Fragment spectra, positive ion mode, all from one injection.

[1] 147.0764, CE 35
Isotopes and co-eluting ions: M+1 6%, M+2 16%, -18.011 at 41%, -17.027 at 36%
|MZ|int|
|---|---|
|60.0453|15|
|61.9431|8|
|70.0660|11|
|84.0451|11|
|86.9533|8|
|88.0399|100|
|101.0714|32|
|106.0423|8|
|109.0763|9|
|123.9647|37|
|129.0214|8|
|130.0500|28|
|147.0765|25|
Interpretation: Likely formula C5H10N2O3 ([M+H]+, ion C5H11N2O3+). Class: Carboxylic acids and derivatives. Eluted at 653 s.
Candidates for C5H10N2O3 [M+H]+, with the chance of each: 4-amino-2-(methylamino)-4-oxobutanoic acid, CNC(CC(N)=O)C(=O)O (18%); not listed (82%)
Annotated peaks: 60.0453 = C2H6NO+ (C3H5NO2 lost); 70.0660 = C4H8N+ (CH3NO3 lost); 84.0451 = C4H6NO+ (CH5NO2 lost); 88.0399 = C3H6NO2+ (C2H5NO lost); 101.0714 = C4H9N2O+ (CH2O2 lost); 130.0500 = C5H8NO3+ (NH3 lost); 147.0765 = C5H11N2O3+ (precursor)

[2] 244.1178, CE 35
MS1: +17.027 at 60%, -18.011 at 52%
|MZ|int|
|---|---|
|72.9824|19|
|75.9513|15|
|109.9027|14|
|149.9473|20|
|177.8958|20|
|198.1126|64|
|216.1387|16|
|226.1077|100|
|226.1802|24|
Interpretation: The ion is C11H18NO5+. Eluted at 656 s.
Annotated peaks: 198.1126 = C10H16NO3+ (CH2O2 lost); 226.1077 = C11H16NO4+ (H2O lost)

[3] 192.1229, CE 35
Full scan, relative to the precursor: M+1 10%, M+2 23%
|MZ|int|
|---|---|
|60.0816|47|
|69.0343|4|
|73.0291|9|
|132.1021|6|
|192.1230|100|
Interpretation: The ion is C8H18NO4+. Eluted at 659 s.
Candidates for C8H18NO4 [M]+, with the chance of each: C[N+](C)(C)CC1OC(O)C(O)C1O (in silico) (6%); C[N+](C)(C)CC(O)C(O)C(O)C=O (in silico) (5%); not listed (89%)
Annotated peaks: 60.0816 = C3H10N+; 69.0343 = C4H5O+; 73.0291 = C3H5O2+; 132.1021 = C6H14NO2+ (C2H4O2 lost); 192.1230 = C8H18NO4+ (precursor)

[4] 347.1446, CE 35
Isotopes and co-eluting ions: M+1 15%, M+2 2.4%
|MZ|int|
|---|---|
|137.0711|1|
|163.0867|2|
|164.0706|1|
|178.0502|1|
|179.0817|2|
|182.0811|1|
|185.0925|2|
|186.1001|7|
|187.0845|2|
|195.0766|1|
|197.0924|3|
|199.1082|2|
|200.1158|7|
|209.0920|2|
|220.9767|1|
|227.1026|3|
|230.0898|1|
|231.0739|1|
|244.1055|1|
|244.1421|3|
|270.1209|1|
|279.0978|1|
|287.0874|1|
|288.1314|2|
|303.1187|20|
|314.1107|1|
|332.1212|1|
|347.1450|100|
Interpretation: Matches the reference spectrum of Porphyra-334. Formula C14H22N2O8, ion [M+H]+, structure COC1=C(NC(C(=O)O)C(C)O)CC(O)(CO)CC1=NCC(=O)O. Regioisomers cannot be ruled out by MS2. Class: Carboxylic acids and derivatives. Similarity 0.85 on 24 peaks. Eluted at 664 s.
Annotated peaks: 137.0711 = C7H9N2O+; 163.0867 = C9H11N2O+; 182.0811 = C9H12NO3+; 185.0925 = C8H13N2O3+; 195.0766 = C9H11N2O3+; 197.0924 = C9H13N2O3+; 199.1082 = C9H15N2O3+; 209.0920 = C10H13N2O3+; 227.1026 = C10H15N2O4+; 287.0874 = C11H15N2O7+ (C3H8O lost); 288.1314 = C12H20N2O6+•; 303.1187 = C12H19N2O7+ (C2H4O lost); 347.1450 = C14H23N2O8+ (precursor)

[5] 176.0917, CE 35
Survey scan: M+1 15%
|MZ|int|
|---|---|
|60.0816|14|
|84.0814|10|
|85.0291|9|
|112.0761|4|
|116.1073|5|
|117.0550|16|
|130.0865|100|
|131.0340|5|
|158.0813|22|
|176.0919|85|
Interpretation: Likely formula C7H13NO4 ([M+H]+, ion C7H14NO4+). Class: Carboxylic acids and derivatives. Eluted at 668 s.
Candidates for C7H13NO4 [M+H]+, with the chance of each: 2-(dimethylamino)pentanedioic acid, CN(C)C(CCC(=O)O)C(=O)O (19%); 2-(ethylamino)pentanedioic acid, CCNC(CCC(=O)O)C(=O)O (3%); not listed (78%)
Annotated peaks: 60.0816 = C3H10N+; 84.0814 = C5H10N+ (C2H4O4 lost); 85.0291 = C4H5O2+ (C3H9NO2 lost); 112.0761 = C6H10NO+ (CH2O2 + H2O lost); 117.0550 = C5H9O3+ (C2H5NO lost); 130.0865 = C6H12NO2+ (CH2O2 lost); 131.0340 = C5H7O4+ (C2H7N lost); 158.0813 = C7H12NO3+ (H2O lost); 176.0919 = C7H14NO4+ (precursor)

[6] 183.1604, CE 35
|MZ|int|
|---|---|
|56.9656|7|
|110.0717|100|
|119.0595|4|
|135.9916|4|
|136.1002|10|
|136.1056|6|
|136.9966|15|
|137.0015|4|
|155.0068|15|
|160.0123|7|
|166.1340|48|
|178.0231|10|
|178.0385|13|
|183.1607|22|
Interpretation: The ion is C9H19N4+. Eluted at 676 s.
Annotated peaks: 110.0717 = C5H8N3+ (C4H11N lost); 166.1340 = C9H16N3+ (NH3 lost); 183.1607 = C9H19N4+ (precursor)

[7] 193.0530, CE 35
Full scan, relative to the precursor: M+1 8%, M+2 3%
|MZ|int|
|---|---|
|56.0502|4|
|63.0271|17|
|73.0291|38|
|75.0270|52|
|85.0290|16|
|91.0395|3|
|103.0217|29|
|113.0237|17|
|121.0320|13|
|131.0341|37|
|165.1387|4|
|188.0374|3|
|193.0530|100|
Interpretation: The ion is C7H13O4S+. Eluted at 681 s.
Annotated peaks: 63.0271 = C2H7S+; 73.0291 = C3H5O2+; 75.0270 = C3H7S+; 85.0290 = C4H5O2+; 91.0395 = C3H7O3+; 103.0217 = C4H7OS+ (C3H6O3 lost); 113.0237 = C5H5O3+ (C2H8OS lost); 121.0320 = C4H9O2S+ (C3H4O2 lost); 131.0341 = C5H7O4+ (C2H6S lost); 193.0530 = C7H13O4S+ (precursor)

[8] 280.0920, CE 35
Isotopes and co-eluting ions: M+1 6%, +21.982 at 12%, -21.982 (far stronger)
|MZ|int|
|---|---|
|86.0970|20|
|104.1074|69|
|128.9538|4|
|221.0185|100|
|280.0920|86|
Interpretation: C8H20NO6P, seen as [M+Na]+; assigned to Glycero-3-phosphocholine, C[N+](C)(C)CCOP(=O)([O-])OCC(O)CO. Class: Glycerophospholipids. Eluted at 681 s.
Candidates for C8H20NO6P [M+Na]+, with the chance of each: Glycero-3-phosphocholine, C[N+](C)(C)CCOP(=O)([O-])OCC(O)CO (97%); not listed (3%)
Annotated peaks: 86.0970 = C5H12N+; 104.1074 = C5H14NO+ choline; 221.0185 = C5H11NaO6P+ (*CCOP(=O)([O-])OCC(O)CO); 280.0920 = C8H20NNaO6P+ (precursor)

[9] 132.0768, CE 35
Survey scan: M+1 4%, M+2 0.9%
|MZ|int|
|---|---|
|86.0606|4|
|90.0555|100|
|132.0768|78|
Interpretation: C4H9N3O2, seen as [M+H]+; assigned to Creatine, CN(CC(=O)O)C(=N)N. Class: Carboxylic acids and derivatives. Eluted at 685 s.
Candidates for C4H9N3O2 [M+H]+, with the chance of each: Creatine, CN(CC(=O)O)C(=N)N (91%); not listed (9%)
Annotated peaks: 90.0555 = C3H8NO2+ (CH2N2 lost); 132.0768 = C4H10N3O2+ (precursor)

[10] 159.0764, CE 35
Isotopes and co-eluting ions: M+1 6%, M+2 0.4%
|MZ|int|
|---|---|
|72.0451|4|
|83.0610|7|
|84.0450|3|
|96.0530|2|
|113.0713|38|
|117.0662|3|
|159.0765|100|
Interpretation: [M+H]+, C6H10N2O3, CC1=NC(C(=O)O)C(O)CN1, 5-hydroxyectoine [level 2] No standard was run, so an isomer is possible. Compound class: Organic acids and derivatives > Carboxylic acids and derivatives. Eluted at 686 s.
Annotated peaks: 72.0451 = C3H6NO+ (C3H5NO2 lost); 83.0610 = C4H7N2+ (C2H4O3 lost); 84.0450 = C4H6NO+ (C2H5NO2 lost); 113.0713 = C5H9N2O+ (CH2O2 lost); 117.0662 = C4H9N2O2+ (C2H2O lost); 159.0765 = C6H11N2O3+ (precursor)

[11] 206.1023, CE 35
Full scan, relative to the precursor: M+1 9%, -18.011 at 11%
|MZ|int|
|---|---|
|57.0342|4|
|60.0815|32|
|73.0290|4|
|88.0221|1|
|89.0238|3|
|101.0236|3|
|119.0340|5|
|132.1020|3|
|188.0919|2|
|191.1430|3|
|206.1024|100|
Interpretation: The ion is C8H16NO5+. Eluted at 689 s.
Annotated peaks: 57.0342 = C3H5O+; 60.0815 = C3H10N+; 73.0290 = C3H5O2+; 89.0238 = C3H5O3+; 101.0236 = C4H5O3+; 119.0340 = C4H7O4+ (C4H9NO lost); 132.1020 = C6H14NO2+ (C2H2O3 lost); 188.0919 = C8H14NO4+ (H2O lost); 206.1024 = C8H16NO5+ (precursor)

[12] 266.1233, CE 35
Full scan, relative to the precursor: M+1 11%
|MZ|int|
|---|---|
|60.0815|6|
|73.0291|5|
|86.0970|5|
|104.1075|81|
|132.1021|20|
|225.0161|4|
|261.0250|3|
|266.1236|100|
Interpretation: Likely formula C10H20NO7 ([M]+, ion C10H20NO7+). Eluted at 717 s.
Candidates for C10H20NO7 [M]+, with the chance of each: C[N+](C)(C)CCOC(=O)C(O)C(O)C(O)C(=O)O (in silico) (21%); not listed (79%)
Annotated peaks: 60.0815 = C3H10N+; 73.0291 = C3H5O2+; 86.0970 = C5H12N+; 104.1075 = C5H14NO+; 132.1021 = C6H14NO2+; 266.1236 = C10H20NO7+ (precursor)

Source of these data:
MS platform: Q Exactive
Preparation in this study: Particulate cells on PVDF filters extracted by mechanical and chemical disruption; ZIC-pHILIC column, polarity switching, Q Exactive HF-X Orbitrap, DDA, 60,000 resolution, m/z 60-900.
Method: HILIC positive mode DDA
Treatment: 13C7,15N-labelled homarine
Dose: 90 nM
Material: marine particulate matter on filter
Time: 24 hours
Latitude and longitude as deposited: 48.15 N, 123.01 W
Setting: Puget Sound seawater, 8 m depth, summer
Dataset: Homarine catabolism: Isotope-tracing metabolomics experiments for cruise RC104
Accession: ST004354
